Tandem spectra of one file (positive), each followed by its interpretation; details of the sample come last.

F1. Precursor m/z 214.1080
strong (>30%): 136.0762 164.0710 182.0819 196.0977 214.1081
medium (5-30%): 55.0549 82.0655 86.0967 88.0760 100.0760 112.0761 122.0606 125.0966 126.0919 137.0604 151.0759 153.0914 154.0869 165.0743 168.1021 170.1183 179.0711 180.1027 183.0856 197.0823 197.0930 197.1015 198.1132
C10H16NO4+; most likely C10H15NO4 as [M+H]+. No structure assigned. Confidence 0.91. Eluted at 1.8 min.
Annotated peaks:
- m/z 214.1081 precursor
- m/z 197.0823 C10H13O4+
- m/z 196.0977 C10H14NO3+
- m/z 182.0819 C9H12NO3+
- m/z 179.0711 C10H11O3+
- m/z 170.1183 C9H16NO2+
- m/z 168.1021 C9H14NO2+
- m/z 164.0710 C9H10NO2+
- m/z 154.0869 C8H12NO2+
- m/z 153.0914 C9H13O2+
- m/z 151.0759 C9H11O2+
- m/z 137.0604 C8H9O2+
- m/z 136.0762 C8H10NO+
- m/z 126.0919 C7H12NO+
- m/z 125.0966 C8H13O+
- m/z 122.0606 C7H8NO+
- m/z 112.0761 C6H10NO+
- m/z 100.0760 C5H10NO+
- m/z 88.0760 C4H10NO+
- m/z 86.0967 C5H12N+
- m/z 82.0655 C5H8N+
- m/z 55.0549 C4H7+

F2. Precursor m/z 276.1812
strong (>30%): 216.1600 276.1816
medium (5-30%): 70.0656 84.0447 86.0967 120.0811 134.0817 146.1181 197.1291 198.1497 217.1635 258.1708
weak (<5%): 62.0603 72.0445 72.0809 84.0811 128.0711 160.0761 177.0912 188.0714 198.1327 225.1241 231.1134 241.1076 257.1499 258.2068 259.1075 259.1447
C13H26NO5+; most likely C13H25NO5 as [M+H]+. No structure assigned. Confidence 0.89. Eluted at 2.3 min.
Annotated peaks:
- m/z 276.1816 precursor
- m/z 258.1708 C13H24NO4+
- m/z 216.1600 C11H22NO3+
- m/z 198.1497 C11H20NO2+
- m/z 160.0761 C10H10NO+
- m/z 146.1181 C7H16NO2+
- m/z 134.0817 C5H12NO3+
- m/z 120.0811 C8H10N+
- m/z 86.0967 C5H12N+
- m/z 84.0811 C5H10N+
- m/z 84.0447 C4H6NO+
- m/z 72.0445 C3H6NO+
- m/z 70.0656 C4H8N+

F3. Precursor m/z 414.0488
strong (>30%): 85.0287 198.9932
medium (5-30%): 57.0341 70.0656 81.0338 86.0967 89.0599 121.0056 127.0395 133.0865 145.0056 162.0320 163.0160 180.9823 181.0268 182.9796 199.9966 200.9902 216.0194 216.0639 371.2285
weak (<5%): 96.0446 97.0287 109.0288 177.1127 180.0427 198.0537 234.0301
The ion is C12H23Cl3NO8+. Confidence 1.00. Eluted at 2.4 min.
Annotated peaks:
- m/z 234.0301 C6H14Cl2NO4+
- m/z 216.0639 C6H15ClNO5+
- m/z 216.0194 C6H12Cl2NO3+
- m/z 198.9932 C6H9Cl2O3+
- m/z 198.0537 C6H13ClNO4+
- m/z 181.0268 C6H10ClO4+
- m/z 180.9823 C6H7Cl2O2+
- m/z 180.0427 C6H11ClNO3+
- m/z 163.0160 C6H8ClO3+
- m/z 162.0320 C6H9ClNO2+
- m/z 145.0056 C6H6ClO2+
- m/z 133.0865 C6H13O3+
- m/z 127.0395 C6H7O3+
- m/z 121.0056 C4H6ClO2+
- m/z 109.0288 C6H5O2+
- m/z 97.0287 C5H5O2+
- m/z 89.0599 C4H9O2+
- m/z 85.0287 C4H5O2+
- m/z 81.0338 C5H5O+
- m/z 57.0341 C3H5O+

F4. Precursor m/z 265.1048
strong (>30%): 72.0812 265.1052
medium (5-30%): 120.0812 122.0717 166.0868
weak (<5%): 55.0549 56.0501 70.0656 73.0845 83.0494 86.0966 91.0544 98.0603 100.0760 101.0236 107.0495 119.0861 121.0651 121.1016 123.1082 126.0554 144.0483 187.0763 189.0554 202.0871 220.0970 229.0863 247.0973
Formula C10H12N6O3 ([M+H]+), rings plus double bonds: 8. No structure assigned. Eluted at 2.7 min.
Annotated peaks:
- m/z 265.1052 precursor
- m/z 122.0717 C6H8N3+
- m/z 100.0760 C5H10NO+
- m/z 98.0603 C5H8NO+
- m/z 72.0812 C4H10N+
- m/z 55.0549 C4H7+

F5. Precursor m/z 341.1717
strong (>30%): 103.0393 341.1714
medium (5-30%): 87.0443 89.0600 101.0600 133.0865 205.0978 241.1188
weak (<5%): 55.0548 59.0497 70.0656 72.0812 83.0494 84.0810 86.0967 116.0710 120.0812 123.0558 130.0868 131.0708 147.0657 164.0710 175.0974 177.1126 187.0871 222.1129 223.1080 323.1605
C16H25N2O6+; most likely C16H24N2O6 as [M+H]+. No structure assigned. Confidence 0.75. Eluted at 2.2 min.
Annotated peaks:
- m/z 341.1714 precursor
- m/z 323.1605 C16H23N2O5+
- m/z 241.1188 C11H17N2O4+
- m/z 223.1080 C11H15N2O3+
- m/z 222.1129 C12H16NO3+
- m/z 205.0978 C11H13N2O2+
- m/z 187.0871 C11H11N2O+
- m/z 177.1126 C8H17O4+
- m/z 175.0974 C8H15O4+
- m/z 164.0710 C9H10NO2+
- m/z 147.0657 C6H11O4+
- m/z 133.0865 C6H13O3+
- m/z 131.0708 C6H11O3+
- m/z 130.0868 C6H12NO2+
- m/z 123.0558 C6H7N2O+
- m/z 120.0812 C8H10N+
- m/z 116.0710 C5H10NO2+
- m/z 103.0393 C4H7O3+
- m/z 101.0600 C5H9O2+
- m/z 89.0600 C4H9O2+
- m/z 87.0443 C4H7O2+
- m/z 86.0967 C5H12N+
- m/z 84.0810 C5H10N+
- m/z 83.0494 C5H7O+
- m/z 72.0812 C4H10N+
- m/z 70.0656 C4H8N+
- m/z 59.0497 C3H7O+
- m/z 55.0548 C4H7+

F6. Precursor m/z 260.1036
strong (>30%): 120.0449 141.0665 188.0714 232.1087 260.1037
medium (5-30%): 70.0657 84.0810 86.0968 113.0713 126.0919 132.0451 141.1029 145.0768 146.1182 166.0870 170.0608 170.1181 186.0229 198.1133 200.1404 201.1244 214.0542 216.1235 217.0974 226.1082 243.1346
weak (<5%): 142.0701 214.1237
The ion is C13H14N3O3+. Another ion of the same compound would help confirm this. Confidence 0.94. Eluted at 1.8 min.
Annotated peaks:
- m/z 260.1037 precursor
- m/z 232.1087 C12H14N3O2+
- m/z 217.0974 C12H13N2O2+
- m/z 188.0714 C11H10NO2+
- m/z 170.0608 C11H8NO+
- m/z 166.0870 C9H12NO2+
- m/z 145.0768 C9H9N2+
- m/z 141.0665 C6H9N2O2+
- m/z 132.0451 C8H6NO+
- m/z 120.0449 C7H6NO+
- m/z 113.0713 C5H9N2O+
- m/z 84.0810 C5H10N+
- m/z 70.0657 C4H8N+

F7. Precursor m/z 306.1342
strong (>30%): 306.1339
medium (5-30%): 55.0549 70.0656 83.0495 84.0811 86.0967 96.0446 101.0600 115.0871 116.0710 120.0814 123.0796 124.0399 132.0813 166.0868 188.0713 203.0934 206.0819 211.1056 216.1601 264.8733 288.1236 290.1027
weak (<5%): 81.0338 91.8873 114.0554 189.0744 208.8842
The ion is C16H20NO5+. Confidence 0.96. Eluted at 1.8 min.
Annotated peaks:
- m/z 306.1339 precursor
- m/z 290.1027 C15H16NO5+
- m/z 288.1236 C16H18NO4+
- m/z 206.0819 C11H12NO3+
- m/z 188.0713 C11H10NO2+
- m/z 166.0868 C9H12NO2+
- m/z 132.0813 C9H10N+
- m/z 124.0399 C6H6NO2+
- m/z 120.0814 C8H10N+
- m/z 116.0710 C5H10NO2+
- m/z 114.0554 C5H8NO2+
- m/z 101.0600 C5H9O2+
- m/z 96.0446 C5H6NO+
- m/z 86.0967 C5H12N+
- m/z 84.0811 C5H10N+
- m/z 83.0495 C5H7O+
- m/z 81.0338 C5H5O+
- m/z 70.0656 C4H8N+
- m/z 55.0549 C4H7+

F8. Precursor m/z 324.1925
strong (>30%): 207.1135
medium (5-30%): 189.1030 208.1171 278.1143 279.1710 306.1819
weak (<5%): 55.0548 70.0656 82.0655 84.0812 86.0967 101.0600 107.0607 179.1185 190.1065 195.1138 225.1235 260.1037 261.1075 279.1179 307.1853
Tentative composition C16H26N3O4+. Confidence 0.79. Eluted at 1.9 min.
Annotated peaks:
- m/z 306.1819 C16H24N3O3+
- m/z 279.1710 C15H23N2O3+
- m/z 207.1135 C11H15N2O2+
- m/z 189.1030 C11H13N2O+

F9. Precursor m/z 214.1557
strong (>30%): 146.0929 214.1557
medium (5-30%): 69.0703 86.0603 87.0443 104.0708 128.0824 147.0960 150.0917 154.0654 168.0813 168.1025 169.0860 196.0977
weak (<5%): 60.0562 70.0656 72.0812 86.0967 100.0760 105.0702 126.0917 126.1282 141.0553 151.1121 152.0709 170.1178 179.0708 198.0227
C10H20N3O2+; most likely C10H19N3O2 as [M+H]+. No structure assigned. Confidence 0.93. Eluted at 2.2 min.
Annotated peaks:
- m/z 214.1557 precursor
- m/z 168.1025 C9H14NO2+
- m/z 150.0917 C9H12NO+
- m/z 146.0929 C5H12N3O2+
- m/z 128.0824 C5H10N3O+
- m/z 104.0708 C4H10NO2+
- m/z 87.0443 C4H7O2+
- m/z 86.0967 C5H12N+
- m/z 86.0603 C4H8NO+
- m/z 72.0812 C4H10N+
- m/z 69.0703 C5H9+
Possible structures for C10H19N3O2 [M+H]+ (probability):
- CC(C)=CCNC(N)=NCCCC(=O)O (0.21)
- N-(3-carboxypropyl)-N-(3-methyl-2-butenyl) guanidine, CC(C)=CCN(CCCC(=O)O)C(=N)N (0.10)
- CC(C)=CCOC(=O)CCCN=C(N)N (in silico) (0.06)
- not listed (0.63)

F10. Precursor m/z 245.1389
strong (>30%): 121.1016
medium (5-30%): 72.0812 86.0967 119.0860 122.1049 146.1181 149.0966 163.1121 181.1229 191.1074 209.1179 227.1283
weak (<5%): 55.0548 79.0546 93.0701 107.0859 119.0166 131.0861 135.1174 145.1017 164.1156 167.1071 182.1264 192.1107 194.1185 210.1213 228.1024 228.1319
C12H21O5+; most likely C12H20O5 as [M+H]+. No structure assigned. Confidence 0.99. Eluted at 2.6 min.
Annotated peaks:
- m/z 227.1283 C12H19O4+
- m/z 209.1179 C12H17O3+
- m/z 191.1074 C12H15O2+
- m/z 181.1229 C11H17O2+
- m/z 167.1071 C10H15O2+
- m/z 163.1121 C11H15O+
- m/z 149.0966 C10H13O+
- m/z 145.1017 C11H13+
- m/z 135.1174 C10H15+
- m/z 121.1016 C9H13+
- m/z 119.0860 C9H11+

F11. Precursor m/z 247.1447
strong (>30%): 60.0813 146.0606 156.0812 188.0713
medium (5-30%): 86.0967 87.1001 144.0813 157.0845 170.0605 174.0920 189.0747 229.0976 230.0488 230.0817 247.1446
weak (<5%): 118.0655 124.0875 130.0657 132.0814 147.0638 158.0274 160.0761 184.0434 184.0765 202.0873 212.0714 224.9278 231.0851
The ion is C14H19N2O2+. Confidence 1.00. Eluted at 1.7 min.
Annotated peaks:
- m/z 247.1446 precursor
- m/z 202.0873 C12H12NO2+
- m/z 188.0713 C11H10NO2+
- m/z 184.0765 C12H10NO+
- m/z 174.0920 C11H12NO+
- m/z 170.0605 C11H8NO+
- m/z 156.0812 C11H10N+
- m/z 146.0606 C9H8NO+
- m/z 144.0813 C10H10N+
- m/z 132.0814 C9H10N+
- m/z 86.0967 C5H12N+
- m/z 60.0813 C3H10N+

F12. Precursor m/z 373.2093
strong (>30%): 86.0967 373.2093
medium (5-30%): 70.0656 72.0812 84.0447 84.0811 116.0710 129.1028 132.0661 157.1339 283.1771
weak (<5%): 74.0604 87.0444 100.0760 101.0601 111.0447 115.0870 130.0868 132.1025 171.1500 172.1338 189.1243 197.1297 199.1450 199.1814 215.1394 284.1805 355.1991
Tentative composition C16H29N4O6+. Confidence 0.59. Eluted at 2.1 min.
Annotated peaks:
- m/z 373.2093 precursor
- m/z 355.1991 C16H27N4O5+
- m/z 283.1771 C13H23N4O3+
- m/z 215.1394 C10H19N2O3+
- m/z 199.1814 C11H23N2O+
- m/z 199.1450 C10H19N2O2+
- m/z 197.1297 C10H17N2O2+
- m/z 189.1243 C8H17N2O3+
- m/z 172.1338 C9H18NO2+
- m/z 171.1500 C9H19N2O+
- m/z 157.1339 C8H17N2O+
- m/z 132.1025 C6H14NO2+
- m/z 132.0661 C5H10NO3+
- m/z 130.0868 C6H12NO2+
- m/z 129.1028 C6H13N2O+
- m/z 116.0710 C5H10NO2+
- m/z 115.0870 C5H11N2O+
- m/z 111.0447 C6H7O2+
- m/z 101.0601 C5H9O2+
- m/z 100.0760 C5H10NO+
- m/z 87.0444 C4H7O2+
- m/z 86.0967 C5H12N+
- m/z 84.0811 C5H10N+
- m/z 84.0447 C4H6NO+
- m/z 74.0604 C3H8NO+
- m/z 72.0812 C4H10N+
- m/z 70.0656 C4H8N+

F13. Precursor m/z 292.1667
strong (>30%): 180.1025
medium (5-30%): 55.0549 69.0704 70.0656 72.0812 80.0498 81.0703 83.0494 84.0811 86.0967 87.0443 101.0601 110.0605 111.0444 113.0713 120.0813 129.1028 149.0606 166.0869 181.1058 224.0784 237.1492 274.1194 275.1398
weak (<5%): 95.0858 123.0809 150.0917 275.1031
Tentative composition C15H22N3O3+. Confidence 0.68. Eluted at 2.4 min.
Annotated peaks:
- m/z 275.1398 C15H19N2O3+
- m/z 237.1492 C14H21O3+
- m/z 180.1025 C10H14NO2+
- m/z 166.0869 C9H12NO2+
- m/z 150.0917 C9H12NO+
- m/z 149.0606 C9H9O2+
- m/z 129.1028 C6H13N2O+
- m/z 123.0809 C8H11O+
- m/z 120.0813 C8H10N+
- m/z 113.0713 C5H9N2O+
- m/z 111.0444 C6H7O2+
- m/z 110.0605 C6H8NO+
- m/z 101.0601 C5H9O2+
- m/z 95.0858 C7H11+
- m/z 87.0443 C4H7O2+
- m/z 86.0967 C5H12N+
- m/z 84.0811 C5H10N+
- m/z 83.0494 C5H7O+
- m/z 81.0703 C6H9+
- m/z 80.0498 C5H6N+
- m/z 72.0812 C4H10N+
- m/z 70.0656 C4H8N+
- m/z 69.0704 C5H9+
- m/z 55.0549 C4H7+

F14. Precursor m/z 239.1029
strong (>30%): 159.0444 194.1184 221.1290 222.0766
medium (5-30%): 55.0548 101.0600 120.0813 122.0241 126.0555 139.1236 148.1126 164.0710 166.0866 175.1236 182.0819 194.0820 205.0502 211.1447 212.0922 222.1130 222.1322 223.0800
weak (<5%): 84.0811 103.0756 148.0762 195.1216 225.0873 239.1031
The ion is C11H15N2O4+. Confidence 0.98. Eluted at 2.3 min.
Annotated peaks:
- m/z 239.1031 precursor
- m/z 222.0766 C11H12NO4+
- m/z 212.0922 C10H14NO4+
- m/z 194.0820 C10H12NO3+
- m/z 182.0819 C9H12NO3+
- m/z 166.0866 C9H12NO2+
- m/z 164.0710 C9H10NO2+
- m/z 159.0444 C10H7O2+
- m/z 148.1126 C10H14N+
- m/z 148.0762 C9H10NO+
- m/z 139.1236 C8H15N2+
- m/z 126.0555 C6H8NO2+
- m/z 122.0241 C6H4NO2+
- m/z 120.0813 C8H10N+
- m/z 103.0756 C5H11O2+
- m/z 101.0600 C5H9O2+
- m/z 84.0811 C5H10N+
- m/z 55.0548 C4H7+

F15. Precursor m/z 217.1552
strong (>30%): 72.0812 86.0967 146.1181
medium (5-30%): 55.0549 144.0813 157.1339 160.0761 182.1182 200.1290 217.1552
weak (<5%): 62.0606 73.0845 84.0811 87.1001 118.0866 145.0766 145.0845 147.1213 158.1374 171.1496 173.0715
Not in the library, but it fragments like ValylIsoleucine (CCC(C)C(NC(=O)C(N)C(C)C)C(=O)O) offset by -14.0157 = -CH2. Formula C10H20N2O3, [M+H]+. Treat the relationship as a lead only. Eluted at 2.0 min.
Annotated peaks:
- m/z 217.1552 precursor
- m/z 171.1496 C9H19N2O+
- m/z 118.0866 C5H12NO2+
- m/z 86.0967 C5H12N+
- m/z 84.0811 C5H10N+
- m/z 72.0812 C4H10N+
- m/z 55.0549 C4H7+

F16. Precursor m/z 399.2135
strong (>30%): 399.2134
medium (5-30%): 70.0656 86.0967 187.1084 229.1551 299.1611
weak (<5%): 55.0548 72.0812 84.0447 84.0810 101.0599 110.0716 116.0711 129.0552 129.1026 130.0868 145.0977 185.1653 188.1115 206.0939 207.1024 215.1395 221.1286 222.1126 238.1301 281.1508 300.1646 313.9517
Formula C19H30N2O7 ([M+H]+), rings plus double bonds: 6. No structure assigned. Eluted at 1.9 min.
Annotated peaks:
- m/z 399.2134 precursor
- m/z 299.1611 C14H23N2O5+
- m/z 281.1508 C14H21N2O4+
- m/z 238.1301 C9H20NO6+
- m/z 229.1551 C11H21N2O3+
- m/z 222.1126 C12H16NO3+
- m/z 221.1286 C12H17N2O2+
- m/z 215.1395 C10H19N2O3+
- m/z 207.1024 C12H15O3+
- m/z 187.1084 C8H15N2O3+
- m/z 185.1653 C10H21N2O+
- m/z 145.0977 C6H13N2O2+
- m/z 130.0868 C6H12NO2+
- m/z 129.1026 C6H13N2O+
- m/z 129.0552 C6H9O3+
- m/z 116.0711 C5H10NO2+
- m/z 101.0599 C5H9O2+
- m/z 86.0967 C5H12N+
- m/z 84.0810 C5H10N+
- m/z 84.0447 C4H6NO+
- m/z 72.0812 C4H10N+
- m/z 70.0656 C4H8N+
- m/z 55.0548 C4H7+

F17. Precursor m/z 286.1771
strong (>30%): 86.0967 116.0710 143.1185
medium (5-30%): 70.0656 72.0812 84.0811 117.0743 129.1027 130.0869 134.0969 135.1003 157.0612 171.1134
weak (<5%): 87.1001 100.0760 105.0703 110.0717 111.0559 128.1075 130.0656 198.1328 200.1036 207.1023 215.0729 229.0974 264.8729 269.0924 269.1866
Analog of Leucylproline (CC(C)CC(N)C(=O)N1CCCC1C(=O)O); mass difference +57.0215, +C2H3NO. Likely C13H23N3O4, observed as [M+H]+. The scaffold is a hypothesis. Eluted at 2.1 min.
Annotated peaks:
- m/z 143.1185 C7H15N2O+
- m/z 130.0869 C6H12NO2+
- m/z 129.1027 C6H13N2O+
- m/z 116.0710 C5H10NO2+
- m/z 110.0717 C5H8N3+
- m/z 105.0703 C8H9+
- m/z 86.0967 C5H12N+
- m/z 84.0811 C5H10N+
- m/z 72.0812 C4H10N+
- m/z 70.0656 C4H8N+

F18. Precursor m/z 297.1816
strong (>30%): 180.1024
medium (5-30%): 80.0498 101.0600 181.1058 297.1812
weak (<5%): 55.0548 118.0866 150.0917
The ion is C15H25N2O4+. Another ion of the same compound would help confirm this. Confidence 0.94. Eluted at 2.4 min.
Annotated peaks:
- m/z 297.1812 precursor
- m/z 180.1024 C10H14NO2+
- m/z 101.0600 C5H9O2+
- m/z 80.0498 C5H6N+

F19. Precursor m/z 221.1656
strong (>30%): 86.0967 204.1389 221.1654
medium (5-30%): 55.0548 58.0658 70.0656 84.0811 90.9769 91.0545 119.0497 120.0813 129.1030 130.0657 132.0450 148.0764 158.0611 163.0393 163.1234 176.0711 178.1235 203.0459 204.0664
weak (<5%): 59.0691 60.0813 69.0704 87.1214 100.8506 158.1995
C13H21N2O+; most likely C13H20N2O as [M+H]+. No structure assigned. Confidence 0.88. Eluted at 1.8 min.
Annotated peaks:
- m/z 221.1654 precursor
- m/z 204.1389 C13H18NO+
- m/z 178.1235 C11H16NO+
- m/z 163.1234 C10H15N2+
- m/z 148.0764 C9H10NO+
- m/z 129.1030 C6H13N2O+
- m/z 120.0813 C8H10N+
- m/z 119.0497 C8H7O+
- m/z 91.0545 C7H7+
- m/z 86.0967 C5H12N+
- m/z 84.0811 C5H10N+
- m/z 70.0656 C4H8N+
- m/z 69.0704 C5H9+
- m/z 60.0813 C3H10N+
- m/z 58.0658 C3H8N+
- m/z 55.0548 C4H7+
Possible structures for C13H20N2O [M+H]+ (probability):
- N-(5-aminopentyl)-2-phenylacetamide, NCCCCCNC(=O)Cc1ccccc1 (in silico) (0.20)
- not listed (0.80)

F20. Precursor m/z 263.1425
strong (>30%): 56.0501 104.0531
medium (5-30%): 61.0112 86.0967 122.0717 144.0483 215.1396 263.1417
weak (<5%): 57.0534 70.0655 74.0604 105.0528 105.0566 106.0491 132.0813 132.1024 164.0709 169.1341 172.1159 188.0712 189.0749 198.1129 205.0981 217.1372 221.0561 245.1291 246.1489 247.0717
The ion is C11H23N2O3S+. Confidence 1.00. Eluted at 1.9 min.
Annotated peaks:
- m/z 263.1417 precursor
- m/z 215.1396 C10H19N2O3+
- m/z 144.0483 C6H10NOS+
- m/z 132.1024 C6H14NO2+
- m/z 104.0531 C4H10NS+
- m/z 86.0967 C5H12N+
- m/z 74.0604 C3H8NO+
- m/z 61.0112 C2H5S+
- m/z 56.0501 C3H6N+

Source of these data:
Organism: Homo sapiens
MS platform: Q Exactive
This injection: extract: methanol-water (1:1); treatment: vegan diet; method: Q Exactive, C18 reverse phase, positive mode; material form: lyophilized; material: feces
Data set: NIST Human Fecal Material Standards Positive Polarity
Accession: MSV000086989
